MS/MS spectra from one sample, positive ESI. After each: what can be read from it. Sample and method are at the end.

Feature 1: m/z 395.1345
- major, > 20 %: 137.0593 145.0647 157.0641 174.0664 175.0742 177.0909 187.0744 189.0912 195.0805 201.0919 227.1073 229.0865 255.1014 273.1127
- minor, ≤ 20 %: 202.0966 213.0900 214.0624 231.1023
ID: C19H23O9+; most likely C19H22O9 as [M+H]+. No structure assigned. tR 4.5 min.
Peak formulas, by exact mass: m/z 137.0593 C8H9O2+; m/z 145.0647 C10H9O+; m/z 157.0641 C11H9O+; m/z 175.0742 C11H11O2+; m/z 177.0909 C11H13O2+; m/z 187.0744 C12H11O2+; m/z 189.0912 C12H13O2+; m/z 195.0805 C14H11O+; m/z 201.0919 C13H13O2+; m/z 213.0900 C14H13O2+; m/z 214.0624 C13H10O3+•; m/z 227.1073 C15H15O2+; m/z 229.0865 C14H13O3+; m/z 231.1023 C14H15O3+; m/z 255.1014 C16H15O3+; m/z 273.1127 C16H17O4+

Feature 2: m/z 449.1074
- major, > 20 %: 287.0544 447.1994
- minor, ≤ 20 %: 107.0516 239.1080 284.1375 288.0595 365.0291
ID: The ion is C21H21O11+. tR 4.3 min.
Peak formulas, by exact mass: m/z 287.0544 C15H11O6+

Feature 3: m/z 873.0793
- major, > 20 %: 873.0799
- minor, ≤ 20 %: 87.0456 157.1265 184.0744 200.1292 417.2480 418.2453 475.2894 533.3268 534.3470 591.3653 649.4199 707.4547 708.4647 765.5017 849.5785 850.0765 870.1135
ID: No confident match or formula. tR 11.0 min.

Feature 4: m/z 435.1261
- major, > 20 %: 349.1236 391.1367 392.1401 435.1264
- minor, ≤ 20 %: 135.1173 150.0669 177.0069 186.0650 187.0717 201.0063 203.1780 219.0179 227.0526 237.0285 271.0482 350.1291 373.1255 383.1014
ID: C19H24NaO10+; most likely C19H24O10 as [M+Na]+. No structure assigned. tR 4.5 min.
Ranked candidates for C19H24O10 [M+Na]+: C=CCc1ccc(OC2OC(COC(=O)CC(=O)O)C(O)C(O)C2O)c(OC)c1: 0.34; other: 0.66
Peak formulas, by exact mass: m/z 135.1173 C10H15+; m/z 227.0526 C8H12NaO6+; m/z 349.1236 C16H22NaO7+ (loss of C3H2O3); m/z 391.1367 C18H24NaO8+ (loss of CO2); m/z 435.1264 C19H24NaO10+ precursor

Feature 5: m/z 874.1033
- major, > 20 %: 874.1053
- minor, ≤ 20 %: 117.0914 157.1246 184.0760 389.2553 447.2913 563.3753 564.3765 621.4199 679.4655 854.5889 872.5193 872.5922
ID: No confident match or formula. tR 10.8 min.

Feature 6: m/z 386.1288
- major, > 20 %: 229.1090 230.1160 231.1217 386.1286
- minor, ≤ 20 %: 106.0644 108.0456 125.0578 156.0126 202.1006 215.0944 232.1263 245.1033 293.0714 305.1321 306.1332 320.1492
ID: C18H20N5O3S+; most likely C18H19N5O3S as [M+H]+. No structure assigned. Likely class: Benzene and substituted derivatives. tR 5.9 min.
Ranked candidates for C18H19N5O3S [M+H]+: Nc1ccc(S(=O)(=O)Nc2nc3ccccc3nc2N2CCOCC2)cc1: 0.11; other: 0.89
Peak formulas, by exact mass: m/z 106.0644 C7H8N+; m/z 215.0944 C13H13NO2+•; m/z 229.1090 C12H13N4O+; m/z 230.1160 C12H14N4O+•; m/z 245.1033 C12H13N4O2+; m/z 306.1332 C17H16N5O+ (loss of CH4O2S); m/z 386.1286 C18H20N5O3S+ precursor

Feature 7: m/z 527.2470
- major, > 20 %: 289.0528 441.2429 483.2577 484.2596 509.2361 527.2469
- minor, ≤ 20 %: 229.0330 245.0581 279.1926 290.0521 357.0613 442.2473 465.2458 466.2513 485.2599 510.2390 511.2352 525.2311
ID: The ion is C24H40NaO11+. tR 4.6 min.
Peak formulas, by exact mass: m/z 279.1926 C15H28NaO3+; m/z 289.0528 C9H14NaO9+; m/z 465.2458 C23H38NaO8+ (loss of CH2O3); m/z 483.2577 C23H40NaO9+ (loss of CO2); m/z 509.2361 C24H38NaO10+ (loss of H2O); m/z 527.2469 C24H40NaO11+ precursor

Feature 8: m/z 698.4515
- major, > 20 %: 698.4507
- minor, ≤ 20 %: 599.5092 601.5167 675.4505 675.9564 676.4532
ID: Not annotated. tR 10.0 min.

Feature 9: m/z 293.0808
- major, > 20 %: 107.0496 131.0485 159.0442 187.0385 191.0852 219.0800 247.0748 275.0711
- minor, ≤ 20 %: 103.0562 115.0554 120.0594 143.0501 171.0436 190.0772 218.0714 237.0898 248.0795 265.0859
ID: The ion is C18H13O4+. tR 4.2 min.
Peak formulas, by exact mass: m/z 107.0496 C7H7O+; m/z 131.0485 C9H7O+; m/z 159.0442 C10H7O2+; m/z 171.0436 C11H7O2+; m/z 187.0385 C11H7O3+; m/z 191.0852 C15H11+; m/z 219.0800 C16H11O+ (loss of C2H2O3); m/z 237.0898 C16H13O2+ (loss of C2O2); m/z 247.0748 C17H11O2+ (loss of CH2O2); m/z 265.0859 C17H13O3+ (loss of CO); m/z 275.0711 C18H11O3+ (loss of H2O)

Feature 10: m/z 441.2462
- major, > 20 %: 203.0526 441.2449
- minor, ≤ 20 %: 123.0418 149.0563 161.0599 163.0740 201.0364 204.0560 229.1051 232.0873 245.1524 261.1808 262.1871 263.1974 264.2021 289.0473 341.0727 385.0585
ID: C21H38NaO8+; most likely C21H38O8 as [M+Na]+. No structure assigned. tR 4.2 min.
Peak formulas, by exact mass: m/z 123.0418 C5H8NaO2+; m/z 149.0563 C7H10NaO2+; m/z 161.0599 C10H9O2+; m/z 201.0364 C6H10NaO6+; m/z 203.0526 C6H12NaO6+; m/z 229.1051 C9H18NaO5+; m/z 245.1524 C14H22NaO2+; m/z 261.1808 C15H26NaO2+; m/z 263.1974 C15H28NaO2+; m/z 441.2449 C21H38NaO8+ precursor

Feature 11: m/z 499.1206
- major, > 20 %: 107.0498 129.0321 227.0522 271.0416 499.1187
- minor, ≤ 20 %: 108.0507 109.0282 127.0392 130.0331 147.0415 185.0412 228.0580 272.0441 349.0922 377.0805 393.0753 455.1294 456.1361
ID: C23H24NaO11+; most likely C23H24O11 as [M+Na]+. No structure assigned. Likely class: Organooxygen compounds. tR 4.9 min.
Ranked candidates for C23H24O11 [M+Na]+: O=C(O)CC(=O)OCC1OC(Oc2ccccc2COC(=O)c2ccccc2)C(O)C(O)C1O (in silico): 0.20; other: 0.80
Peak formulas, by exact mass: m/z 107.0498 C7H7O+; m/z 109.0282 C6H5O2+; m/z 127.0392 C6H7O3+; m/z 147.0415 C7H8NaO2+; m/z 185.0412 C6H10NaO5+; m/z 227.0522 C8H12NaO6+; m/z 271.0416 C9H12NaO8+; m/z 349.0922 C17H17O8+; m/z 455.1294 C22H24NaO9+ (loss of CO2); m/z 499.1187 C23H24NaO11+ precursor

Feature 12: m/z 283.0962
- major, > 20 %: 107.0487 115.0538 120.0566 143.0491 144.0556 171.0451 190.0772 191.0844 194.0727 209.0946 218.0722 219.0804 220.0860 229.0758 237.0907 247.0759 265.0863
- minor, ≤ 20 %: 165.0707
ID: The ion is C17H15O4+. tR 4.2 min.
Peak formulas, by exact mass: m/z 107.0487 C7H7O+; m/z 115.0538 C9H7+; m/z 120.0566 C8H8O+•; m/z 143.0491 C10H7O+; m/z 165.0707 C13H9+; m/z 190.0772 C15H10+•; m/z 191.0844 C15H11+ (loss of C2H4O4); m/z 194.0727 C14H10O+•; m/z 218.0722 C16H10O+•; m/z 219.0804 C16H11O+ (loss of CH2O2 + H2O); m/z 237.0907 C16H13O2+ (loss of CH2O2); m/z 247.0759 C17H11O2+ (loss of 2 H2O); m/z 265.0863 C17H13O3+ (loss of H2O)

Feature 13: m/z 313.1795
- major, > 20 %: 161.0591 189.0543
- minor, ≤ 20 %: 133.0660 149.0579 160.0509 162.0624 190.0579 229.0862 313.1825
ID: The ion is C20H25O3+. tR 5.5 min.
Peak formulas, by exact mass: m/z 161.0591 C10H9O2+; m/z 189.0543 C11H9O3+; m/z 313.1825 C20H25O3+ precursor

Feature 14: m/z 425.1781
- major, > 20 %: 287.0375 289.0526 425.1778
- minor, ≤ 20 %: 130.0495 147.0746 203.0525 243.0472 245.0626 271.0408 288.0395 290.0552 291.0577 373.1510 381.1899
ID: C19H30NaO9+; most likely C19H30O9 as [M+Na]+. No structure assigned. tR 5.0 min.
Ranked candidates for C19H30O9 [M+Na]+: C=CC(C)(CCC=C(C)C)OC1OC(COC(=O)CC(=O)O)C(O)C(O)C1O: 0.49; CC(C)=CCCC(C)=CCOC1OC(COC(=O)CC(=O)O)C(O)C(O)C1O: 0.18; other: 0.33
Peak formulas, by exact mass: m/z 203.0525 C6H12NaO6+; m/z 243.0472 C8H12NaO7+; m/z 245.0626 C8H14NaO7+; m/z 287.0375 C9H12NaO9+; m/z 289.0526 C9H14NaO9+; m/z 381.1899 C18H30NaO7+ (loss of CO2); m/z 425.1778 C19H30NaO9+ precursor

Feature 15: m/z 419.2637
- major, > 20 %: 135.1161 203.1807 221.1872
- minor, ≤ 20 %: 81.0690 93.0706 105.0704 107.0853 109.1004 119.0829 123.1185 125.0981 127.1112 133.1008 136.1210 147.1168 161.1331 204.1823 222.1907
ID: C21H39O8+; most likely C21H38O8 as [M+H]+. No structure assigned. tR 4.4 min.
Peak formulas, by exact mass: m/z 81.0690 C6H9+; m/z 93.0706 C7H9+; m/z 105.0704 C8H9+; m/z 107.0853 C8H11+; m/z 109.1004 C8H13+; m/z 127.1112 C8H15O+; m/z 133.1008 C10H13+; m/z 135.1161 C10H15+; m/z 147.1168 C11H15+; m/z 161.1331 C12H17+

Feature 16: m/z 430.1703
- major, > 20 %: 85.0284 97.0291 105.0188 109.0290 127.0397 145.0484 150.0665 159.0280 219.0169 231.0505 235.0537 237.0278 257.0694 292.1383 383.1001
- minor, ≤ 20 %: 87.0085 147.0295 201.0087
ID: The ion is C19H28NO10+. Another ion of the same compound would help confirm this. tR 4.5 min.
Peak formulas, by exact mass: m/z 85.0284 C4H5O2+; m/z 87.0085 C3H3O3+; m/z 97.0291 C5H5O2+; m/z 105.0188 C3H5O4+; m/z 109.0290 C6H5O2+; m/z 127.0397 C6H7O3+; m/z 147.0295 C5H7O5+; m/z 150.0665 C9H10O2+•; m/z 159.0280 C6H7O5+; m/z 231.0505 C9H11O7+; m/z 237.0278 C10H7NO6+•; m/z 292.1383 C12H22NO7+

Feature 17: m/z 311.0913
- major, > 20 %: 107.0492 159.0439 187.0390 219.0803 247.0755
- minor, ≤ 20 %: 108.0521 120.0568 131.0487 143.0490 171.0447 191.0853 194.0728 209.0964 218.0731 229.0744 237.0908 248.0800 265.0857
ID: C18H15O5+; most likely C18H14O5 as [M+H]+. No structure assigned. tR 4.2 min.
Peak formulas, by exact mass: m/z 107.0492 C7H7O+; m/z 131.0487 C9H7O+; m/z 143.0490 C10H7O+; m/z 159.0439 C10H7O2+; m/z 171.0447 C11H7O2+; m/z 187.0390 C11H7O3+; m/z 191.0853 C15H11+; m/z 209.0964 C15H13O+; m/z 219.0803 C16H11O+ (loss of C2H4O4); m/z 237.0908 C16H13O2+ (loss of C2H2O3); m/z 247.0755 C17H11O2+ (loss of CH2O2 + H2O); m/z 265.0857 C17H13O3+ (loss of CH2O2)

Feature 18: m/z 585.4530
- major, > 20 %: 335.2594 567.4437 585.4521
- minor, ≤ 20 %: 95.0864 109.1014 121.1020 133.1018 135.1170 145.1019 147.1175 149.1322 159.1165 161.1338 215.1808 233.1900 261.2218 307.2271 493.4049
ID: Tentative composition C37H61O5+. tR 9.8 min.
Peak formulas, by exact mass: m/z 95.0864 C7H11+; m/z 109.1014 C8H13+; m/z 121.1020 C9H13+; m/z 133.1018 C10H13+; m/z 135.1170 C10H15+; m/z 145.1019 C11H13+; m/z 147.1175 C11H15+; m/z 149.1322 C11H17+; m/z 159.1165 C12H15+; m/z 233.1900 C16H25O+; m/z 261.2218 C18H29O+; m/z 307.2271 C19H31O3+; m/z 335.2594 C21H35O3+; m/z 493.4049 C34H53O2+ (loss of C3H8O3); m/z 585.4521 C37H61O5+ precursor

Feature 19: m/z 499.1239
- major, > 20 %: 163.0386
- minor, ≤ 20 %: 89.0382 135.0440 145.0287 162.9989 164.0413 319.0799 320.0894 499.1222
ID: [M+H-H2O]+ of Isochlorogenic acid A (C25H24O12); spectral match. O=C(C=Cc1ccc(O)c(O)c1)OC1CC(O)(C(=O)O)CC(OC(=O)C=Cc2ccc(O)c(O)c2)C1O The isomer Cynarin (O=C(C=Cc1ccc(O)c(O)c1)OC1CC(OC(=O)C=Cc2ccc(O)c(O)c2)(C(=O)O)CC(O)C1O) fits about as well. Class: Organic oxygen compounds / Organooxygen compounds. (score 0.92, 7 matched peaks). tR 4.0 min.
Peak formulas, by exact mass: m/z 89.0382 C7H5+; m/z 135.0440 C8H7O2+; m/z 145.0287 C9H5O2+; m/z 163.0386 C9H7O3+; m/z 319.0799 C16H15O7+; m/z 499.1222 C25H23O11+ precursor

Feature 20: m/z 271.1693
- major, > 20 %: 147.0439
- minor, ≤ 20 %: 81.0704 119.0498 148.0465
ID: The ion is C18H23O2+. tR 5.5 min.
Peak formulas, by exact mass: m/z 81.0704 C6H9+; m/z 119.0498 C8H7O+; m/z 147.0439 C9H7O2+

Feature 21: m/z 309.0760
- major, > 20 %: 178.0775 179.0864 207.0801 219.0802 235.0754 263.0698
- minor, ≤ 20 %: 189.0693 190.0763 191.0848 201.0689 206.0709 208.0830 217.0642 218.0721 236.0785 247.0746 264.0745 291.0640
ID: The ion is C18H13O5+. tR 4.1 min.
Peak formulas, by exact mass: m/z 178.0775 C14H10+•; m/z 179.0864 C14H11+; m/z 189.0693 C15H9+; m/z 191.0848 C15H11+; m/z 201.0689 C16H9+; m/z 207.0801 C15H11O+; m/z 217.0642 C16H9O+ (loss of C2H4O4); m/z 218.0721 C16H10O+•; m/z 219.0802 C16H11O+ (loss of C2H2O4); m/z 235.0754 C16H11O2+ (loss of C2H2O3); m/z 247.0746 C17H11O2+ (loss of CH2O3); m/z 263.0698 C17H11O3+ (loss of CH2O2); m/z 291.0640 C18H11O4+ (loss of H2O)

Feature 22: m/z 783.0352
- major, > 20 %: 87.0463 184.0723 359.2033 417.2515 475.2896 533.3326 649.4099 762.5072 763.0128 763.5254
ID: Unassigned. tR 10.5 min.

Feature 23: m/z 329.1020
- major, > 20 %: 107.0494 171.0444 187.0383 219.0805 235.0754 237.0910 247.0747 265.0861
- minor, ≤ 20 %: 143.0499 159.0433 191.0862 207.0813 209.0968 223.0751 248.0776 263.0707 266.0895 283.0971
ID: C18H17O6+; most likely C18H16O6 as [M+H]+. No structure assigned. tR 4.1 min.
Peak formulas, by exact mass: m/z 107.0494 C7H7O+; m/z 143.0499 C10H7O+; m/z 159.0433 C10H7O2+; m/z 171.0444 C11H7O2+; m/z 187.0383 C11H7O3+; m/z 191.0862 C15H11+; m/z 207.0813 C15H11O+; m/z 209.0968 C15H13O+; m/z 219.0805 C16H11O+; m/z 223.0751 C15H11O2+; m/z 235.0754 C16H11O2+ (loss of C2H6O4); m/z 237.0910 C16H13O2+ (loss of C2H4O4); m/z 247.0747 C17H11O2+ (loss of CH6O4); m/z 263.0707 C17H11O3+ (loss of CH6O3); m/z 265.0861 C17H13O3+ (loss of CH2O2 + H2O); m/z 283.0971 C17H15O4+ (loss of CH2O2)

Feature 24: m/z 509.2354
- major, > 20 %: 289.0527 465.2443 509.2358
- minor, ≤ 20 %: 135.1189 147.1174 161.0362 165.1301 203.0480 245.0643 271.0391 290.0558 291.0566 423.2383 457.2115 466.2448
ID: C24H38NaO10+; most likely C24H38O10 as [M+Na]+. No structure assigned. tR 5.2 min.
Peak formulas, by exact mass: m/z 147.1174 C11H15+; m/z 289.0527 C9H14NaO9+; m/z 465.2443 C23H38NaO8+ (loss of CO2); m/z 509.2358 C24H38NaO10+ precursor

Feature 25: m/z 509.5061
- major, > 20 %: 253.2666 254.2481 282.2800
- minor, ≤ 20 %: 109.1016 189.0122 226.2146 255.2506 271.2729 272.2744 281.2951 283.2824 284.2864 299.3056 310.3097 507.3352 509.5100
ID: C32H65N2O2+; most likely C32H64N2O2 as [M+H]+. No structure assigned. Likely class: Fatty Acyls. tR 11.2 min.
Ranked candidates for C32H64N2O2 [M+H]+: N-[2-(tetradecanoylamino)ethyl]hexadecanamide, CCCCCCCCCCCCCCCC(=O)NCCNC(=O)CCCCCCCCCCCCC: 0.50; other: 0.50
Peak formulas, by exact mass: m/z 109.1016 C8H13+; m/z 254.2481 C16H32NO+; m/z 271.2729 C16H35N2O+; m/z 281.2951 C18H37N2+; m/z 282.2800 C18H36NO+; m/z 299.3056 C18H39N2O+; m/z 310.3097 C20H40NO+

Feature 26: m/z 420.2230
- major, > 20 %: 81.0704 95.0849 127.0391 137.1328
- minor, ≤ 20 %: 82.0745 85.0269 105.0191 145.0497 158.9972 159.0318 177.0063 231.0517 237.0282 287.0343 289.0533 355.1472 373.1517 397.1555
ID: C19H34NO9+; most likely C19H30O9 as [M+NH4]+. No structure assigned. tR 5.0 min.
Ranked candidates for C19H30O9 [M+NH4]+: C=CC(C)(CCC=C(C)C)OC1OC(COC(=O)CC(=O)O)C(O)C(O)C1O: 0.44; CC(C)=CCCC(C)=CCOC1OC(COC(=O)CC(=O)O)C(O)C(O)C1O: 0.33; other: 0.23
Peak formulas, by exact mass: m/z 81.0704 C6H9+; m/z 95.0849 C7H11+; m/z 105.0191 C3H5O4+; m/z 127.0391 C6H7O3+; m/z 137.1328 C10H17+; m/z 145.0497 C6H9O4+; m/z 159.0318 C9H5NO2+•; m/z 231.0517 C12H9NO4+•

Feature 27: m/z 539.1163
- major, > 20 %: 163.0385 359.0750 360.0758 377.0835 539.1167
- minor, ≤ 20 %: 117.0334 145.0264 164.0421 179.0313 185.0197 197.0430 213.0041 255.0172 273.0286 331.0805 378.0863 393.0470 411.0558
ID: [M+Na]+ of C25H24O12: Isochlorogenic acid A, O=C(C=Cc1ccc(O)c(O)c1)OC1CC(O)(C(=O)O)CC(OC(=O)C=Cc2ccc(O)c(O)c2)C1O, or an isomer much like it. tR 4.0 min.
Ranked candidates for C25H24O12 [M+Na]+: Isochlorogenic acid A, O=C(C=Cc1ccc(O)c(O)c1)OC1CC(O)(C(=O)O)CC(OC(=O)C=Cc2ccc(O)c(O)c2)C1O: 0.28; O=C(C=Cc1ccc(O)c(O)c1)OC1CC(OC(=O)C=Cc2ccc(O)c(O)c2)C(O)C(O)(C(=O)O)C1: 0.12; 1,4-Dicaffeoylquinic acid, O=C(C=Cc1ccc(O)c(O)c1)OC1C(O)CC(OC(=O)C=Cc2ccc(O)c(O)c2)(C(=O)O)CC1O: 0.09; O=C(C=Cc1ccc(O)c(O)c1)OC1CCC(OC(=O)C=Cc2ccc(O)c(O)c2)(C(=O)O)C(O)C1O: 0.06; O=C(C=Cc1ccc(O)c(O)c1)OC1CC(O)(C(=O)O)CC(O)C1OC(=O)C=Cc1cccc(O)c1O: 0.05; other: 0.40
Peak formulas, by exact mass: m/z 117.0334 C8H5O+; m/z 145.0264 C7H6NaO2+; m/z 163.0385 C9H7O3+; m/z 179.0313 C7H8NaO4+; m/z 185.0197 C9H6NaO3+; m/z 197.0430 C7H10NaO5+; m/z 213.0041 C8H5O7+; m/z 331.0805 C17H15O7+; m/z 377.0835 C16H18NaO9+; m/z 393.0470 C17H13O11+; m/z 411.0558 C17H15O12+; m/z 539.1167 C25H24NaO12+ precursor

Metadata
Source given for the study: food metagenome
Instrument: maXis
Method: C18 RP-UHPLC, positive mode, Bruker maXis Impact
Setting: food
Food type: Carrot_greens
Material: carrot top greens, garden
Extract: ethanol
Project: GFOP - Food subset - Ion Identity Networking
